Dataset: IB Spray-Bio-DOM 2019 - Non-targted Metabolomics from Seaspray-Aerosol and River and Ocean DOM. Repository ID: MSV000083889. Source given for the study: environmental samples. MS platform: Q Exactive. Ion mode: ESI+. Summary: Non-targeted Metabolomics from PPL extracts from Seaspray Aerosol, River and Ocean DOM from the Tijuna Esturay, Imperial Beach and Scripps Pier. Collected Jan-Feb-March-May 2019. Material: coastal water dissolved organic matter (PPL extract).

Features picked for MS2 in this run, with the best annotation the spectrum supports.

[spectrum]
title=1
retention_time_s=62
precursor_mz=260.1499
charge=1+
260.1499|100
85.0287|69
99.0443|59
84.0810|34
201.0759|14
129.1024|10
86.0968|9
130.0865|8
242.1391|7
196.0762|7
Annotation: [M+H]+ of CAR 5:1;O, C12H21NO5 (rule-based lipid annotation).
Peak assignments: 84.0810 C5H10N+; 85.0287 C4H5O2+; 86.0968 C5H12N+; 99.0443 C5H7O2+; 130.0865 C6H12NO2+; 201.0759 C9H13O5+ loss of C3H9N; 242.1391 C12H20NO4+ loss of H2O; 260.1499 precursor

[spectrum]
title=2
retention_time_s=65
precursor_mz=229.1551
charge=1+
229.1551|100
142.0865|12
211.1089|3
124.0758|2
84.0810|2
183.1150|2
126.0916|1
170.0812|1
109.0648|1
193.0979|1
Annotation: Likely formula C11H20N2O3 ([M+H]+, ion C11H21N2O3+). Confidence 0.82.
Peak assignments: 84.0810 C5H10N+; 109.0648 C7H9O+; 124.0758 C7H10NO+; 126.0916 C7H12NO+; 142.0865 C7H12NO2+ loss of C4H9NO; 170.0812 C8H12NO3+ loss of C3H9N; 229.1551 precursor

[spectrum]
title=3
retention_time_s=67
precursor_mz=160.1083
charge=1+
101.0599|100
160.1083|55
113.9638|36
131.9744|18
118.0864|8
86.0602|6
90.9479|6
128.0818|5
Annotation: Likely formula C6H13N3O2 ([M+H]+, ion C6H14N3O2+). Class: Carboxylic acids and derivatives. Confidence 0.98.
Ranked candidates for C6H13N3O2 [M+H]+: Guanidinobutyric acid methyl ester, COC(=O)CCCNC(=N)N (37%); delta-guanidinovaleric acid, N=C(N)NCCCCC(=O)O (7%); other (56%)
Peak assignments: 86.0602 C4H8NO+ loss of C2H6N2O; 101.0599 C5H9O2+ loss of CH5N3; 118.0864 C5H12NO2+ loss of CH2N2; 128.0818 C5H10N3O+ loss of CH4O; 160.1083 precursor

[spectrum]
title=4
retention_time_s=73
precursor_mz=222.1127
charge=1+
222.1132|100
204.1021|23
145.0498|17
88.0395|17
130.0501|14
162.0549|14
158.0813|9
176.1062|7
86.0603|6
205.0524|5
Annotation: Ion formula C12H16NO3+; adduct and structure open. Confidence 0.99.
Peak assignments: 86.0603 C4H8NO+; 88.0395 C3H6NO2+; 130.0501 C5H8NO3+ loss of C7H8; 158.0813 C7H12NO3+ loss of C5H4; 162.0549 C9H8NO2+ loss of C3H8O; 204.1021 C12H14NO2+ loss of H2O; 222.1132 precursor

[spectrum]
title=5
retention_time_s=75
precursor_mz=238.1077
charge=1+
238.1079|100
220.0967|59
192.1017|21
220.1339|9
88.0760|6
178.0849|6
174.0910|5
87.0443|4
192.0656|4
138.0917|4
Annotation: Ion formula C12H16NO4+; adduct and structure open. Confidence 1.00.
Peak assignments: 87.0443 C4H7O2+; 88.0760 C4H10NO+; 138.0917 C8H12NO+; 174.0910 C11H12NO+ loss of CH2O2 + H2O; 192.0656 C10H10NO3+ loss of C2H6O; 192.1017 C11H14NO2+ loss of CH2O2; 220.0967 C12H14NO3+ loss of H2O; 238.1079 precursor

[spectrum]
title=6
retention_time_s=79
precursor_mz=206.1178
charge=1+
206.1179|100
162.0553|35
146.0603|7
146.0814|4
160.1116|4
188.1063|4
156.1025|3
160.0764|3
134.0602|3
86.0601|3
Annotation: Ion formula C12H16NO2+; adduct and structure open. Confidence 0.96.
Peak assignments: 86.0601 C4H8NO+; 134.0602 C8H8NO+ loss of C4H8O; 146.0603 C9H8NO+ loss of C3H8O; 156.1025 C8H14NO2+ loss of C4H2; 160.0764 C10H10NO+ loss of C2H6O; 160.1116 C11H14N+ loss of CH2O2; 162.0553 C9H8NO2+ loss of C3H8; 188.1063 C12H14NO+ loss of H2O; 206.1179 precursor

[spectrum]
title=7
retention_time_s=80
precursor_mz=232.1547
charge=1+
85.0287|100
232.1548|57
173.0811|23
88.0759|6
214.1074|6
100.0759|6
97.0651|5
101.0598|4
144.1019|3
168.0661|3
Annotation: Fragments are those of a acylcarnitine. Mass fits CAR 4:0, C11H21NO4, as [M+H]+. The spectrum gives chain length, not branching or attachment site.
Peak assignments: 85.0287 C4H5O2+; 88.0759 C4H10NO+; 97.0651 C6H9O+; 100.0759 C5H10NO+; 173.0811 C8H13O4+ loss of C3H9N; 232.1548 precursor

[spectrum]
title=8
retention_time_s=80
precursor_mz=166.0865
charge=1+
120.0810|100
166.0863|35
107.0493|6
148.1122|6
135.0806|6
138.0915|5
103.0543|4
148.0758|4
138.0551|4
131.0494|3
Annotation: Ion formula C9H12NO2+; adduct and structure open. Confidence 1.00.
Peak assignments: 103.0543 C8H7+ loss of CH5NO2; 107.0493 C7H7O+ loss of C2H5NO; 120.0810 C8H10N+ loss of CH2O2; 138.0915 C8H12NO+ loss of CO; 148.0758 C9H10NO+ loss of H2O; 166.0863 precursor

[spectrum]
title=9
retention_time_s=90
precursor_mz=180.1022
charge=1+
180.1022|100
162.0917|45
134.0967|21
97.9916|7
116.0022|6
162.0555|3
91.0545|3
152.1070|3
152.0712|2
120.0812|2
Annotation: Likely formula C10H13NO2 ([M+H]+, ion C10H14NO2+). Confidence 0.94.
Ranked candidates for C10H13NO2 [M+H]+: fusaric acid, CCCCc1ccc(C(=O)O)nc1 (20%); 3-(5-ethyl-2-pyridinyl)propanoic acid, CCc1ccc(CCC(=O)O)nc1 (4%); other (76%)
Peak assignments: 91.0545 C7H7+ loss of C3H7NO2; 120.0812 C8H10N+ loss of C2H4O2; 134.0967 C9H12N+ loss of CH2O2; 152.0712 C8H10NO2+ loss of C2H4; 152.1070 C9H14NO+ loss of CO; 162.0917 C10H12NO+ loss of H2O; 180.1022 precursor

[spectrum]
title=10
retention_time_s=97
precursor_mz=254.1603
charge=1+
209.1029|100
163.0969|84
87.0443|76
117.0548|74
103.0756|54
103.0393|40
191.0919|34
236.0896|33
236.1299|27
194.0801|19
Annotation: Likely formula C10H20O6 ([M+NH4]+, ion C10H24NO6+). Confidence 0.96.
Peak assignments: 87.0443 C4H7O2+; 103.0393 C4H7O3+; 103.0756 C5H11O2+; 117.0548 C5H9O3+; 163.0969 C7H15O4+ loss of C3H9NO2; 191.0919 C8H15O5+ loss of C2H9NO; 209.1029 C8H17O6+ loss of C2H7N

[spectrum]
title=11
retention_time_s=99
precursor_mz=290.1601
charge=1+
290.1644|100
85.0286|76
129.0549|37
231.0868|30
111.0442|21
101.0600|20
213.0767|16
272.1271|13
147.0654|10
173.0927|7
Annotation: acylcarnitine; CAR 6:1;O2; C13H23NO6; [M+H]+.
Peak assignments: 85.0286 C4H5O2+; 101.0600 C5H9O2+; 111.0442 C6H7O2+; 129.0549 C6H9O3+; 147.0654 C6H11O4+; 213.0767 C10H13O5+ loss of C3H11NO; 231.0868 C10H15O6+ loss of C3H9N

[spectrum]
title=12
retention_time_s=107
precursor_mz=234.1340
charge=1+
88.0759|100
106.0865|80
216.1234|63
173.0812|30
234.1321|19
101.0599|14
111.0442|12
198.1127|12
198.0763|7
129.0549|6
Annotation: Likely formula C10H19NO5 ([M+H]+, ion C10H20NO5+). Confidence 0.98.
Ranked candidates for C10H19NO5 [M+H]+: O=C(O)CCCCC(=O)OCCNCCO (in silico) (8%); 6-[bis(2-hydroxyethyl)amino]-6-oxohexanoic acid, O=C(O)CCCCC(=O)N(CCO)CCO (in silico) (4%); other (88%)
Peak assignments: 88.0759 C4H10NO+; 101.0599 C5H9O2+; 106.0865 C4H12NO2+; 111.0442 C6H7O2+; 129.0549 C6H9O3+; 173.0812 C8H13O4+ loss of C2H7NO; 198.1127 C10H16NO3+ loss of 2 H2O; 216.1234 C10H18NO4+ loss of H2O; 234.1321 precursor
